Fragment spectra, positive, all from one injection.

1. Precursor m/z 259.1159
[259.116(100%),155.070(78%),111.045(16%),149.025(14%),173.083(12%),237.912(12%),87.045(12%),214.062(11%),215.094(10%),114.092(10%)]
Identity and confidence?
Ion C10H20NaO6+, likely [M+Na]+ of C10H20O6; structure open. Another ion of the same compound would help confirm this. Confidence 0.91. Elutes at 2.0 min.
Assigned peaks: m/z 259.116 C10H20NaO6+ precursor; m/z 173.083 C8H13O4+ loss of C2H7NaO2; m/z 111.045 C6H7O2+; m/z 87.045 C4H7O2+

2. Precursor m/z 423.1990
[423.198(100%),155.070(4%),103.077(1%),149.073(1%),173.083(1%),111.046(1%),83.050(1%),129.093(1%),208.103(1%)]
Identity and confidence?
Ion C20H32NaO8+, likely [M+Na]+ of C20H32O8; structure open. Another ion of the same compound would help confirm this. Confidence 0.92. Elutes at 5.2 min.
Assigned peaks: m/z 423.198 C20H32NaO8+ precursor; m/z 173.083 C8H13O4+; m/z 129.093 C7H13O2+; m/z 111.046 C6H7O2+; m/z 103.077 C5H11O2+; m/z 83.050 C5H7O+

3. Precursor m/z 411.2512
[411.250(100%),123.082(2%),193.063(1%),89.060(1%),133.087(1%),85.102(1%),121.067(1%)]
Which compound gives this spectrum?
Ion C24H36NaO4+, likely [M+Na]+ of C24H36O4; structure open. Class: Prenol lipids. Another ion of the same compound would help confirm this. Confidence 0.91. Elutes at 6.9 min.
Assigned peaks: m/z 411.250 C24H36NaO4+ precursor; m/z 193.063 C12H10NaO+; m/z 123.082 C8H11O+; m/z 121.067 C8H9O+; m/z 85.102 C6H13+

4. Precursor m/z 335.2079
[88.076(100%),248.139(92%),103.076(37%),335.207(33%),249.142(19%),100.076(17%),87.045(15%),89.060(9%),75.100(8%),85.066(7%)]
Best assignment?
Ion C17H27N4O3+, likely [M+H]+ of C17H26N4O3; structure open. Class: Benzene and substituted derivatives. Confidence 0.90. Elutes at 3.3 min.
Assigned peaks: m/z 335.207 C17H27N4O3+ precursor; m/z 248.139 C13H18N3O2+ loss of C4H9NO; m/z 103.076 C5H11O2+; m/z 100.076 C5H10NO+; m/z 88.076 C4H10NO+; m/z 87.045 C4H7O2+; m/z 85.066 C5H9O+

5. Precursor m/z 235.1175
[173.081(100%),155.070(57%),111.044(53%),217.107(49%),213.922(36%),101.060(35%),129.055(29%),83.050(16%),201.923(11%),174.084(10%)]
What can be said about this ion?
Formula only (level 4): ion C9H16N4NaO2+; adduct uncertain. Elutes at 1.9 min.
Assigned peaks: m/z 217.107 C9H14N4NaO+ loss of H2O; m/z 173.081 C7H10N4Na+ loss of C2H6O2; m/z 111.044 C6H7O2+; m/z 101.060 C5H9O2+; m/z 83.050 C5H7O+

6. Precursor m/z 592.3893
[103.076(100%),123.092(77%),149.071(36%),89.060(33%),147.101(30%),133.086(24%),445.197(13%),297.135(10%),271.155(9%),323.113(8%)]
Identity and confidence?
The ion is C26H58NO13+. Another ion of the same compound would help confirm this. Confidence 0.91. Elutes at 3.3 min.
Assigned peaks: m/z 297.135 C15H21O6+; m/z 271.155 C14H23O5+; m/z 147.101 C7H15O3+; m/z 103.076 C5H11O2+; m/z 89.060 C4H9O2+

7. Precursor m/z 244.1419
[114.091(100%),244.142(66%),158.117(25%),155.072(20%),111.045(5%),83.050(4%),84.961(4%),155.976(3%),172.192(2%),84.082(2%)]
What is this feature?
Ion C12H19N3NaO+, likely [M+Na]+ of C12H19N3O; structure open. Another ion of the same compound would help confirm this. Confidence 0.90. Elutes at 2.0 min.
Assigned peaks: m/z 244.142 C12H19N3NaO+ precursor; m/z 114.091 C6H12NO+

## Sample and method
Sample origin: Homo sapiens
MS platform: Q Exactive
Preparation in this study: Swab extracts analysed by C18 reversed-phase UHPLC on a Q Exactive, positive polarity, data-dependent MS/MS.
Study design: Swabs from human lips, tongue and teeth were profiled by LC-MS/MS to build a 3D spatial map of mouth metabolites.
Method: C18 RP-UHPLC, Q Exactive, positive mode
Material: mouth swab
Project: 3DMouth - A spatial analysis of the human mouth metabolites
Tags: Human, Swab, Mouth, Teeth
